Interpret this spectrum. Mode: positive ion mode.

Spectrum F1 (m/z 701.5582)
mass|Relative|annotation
701.5579|100|C39H78N2O6P+ precursor
184.0730|86|C5H15NO4P+
681.5540|35|
622.4792|14|C36H67N2O4P+•
498.4856|12|C31H64NO3+
681.3647|9|
681.5133|2|
474.4828|2|
124.9990|2|
699.3276|2|
621.3007|2|
327.0743|1|
233.0320|1|
185.1782|1|
184.1012|1|
What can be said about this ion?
Fragments are those of a sphingomyelin. Mass fits SM 34:2;O2, C39H77N2O6P, as [M+H]+. tR 5.3 min.

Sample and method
Organism: Homo sapiens
Material: plasma
Title: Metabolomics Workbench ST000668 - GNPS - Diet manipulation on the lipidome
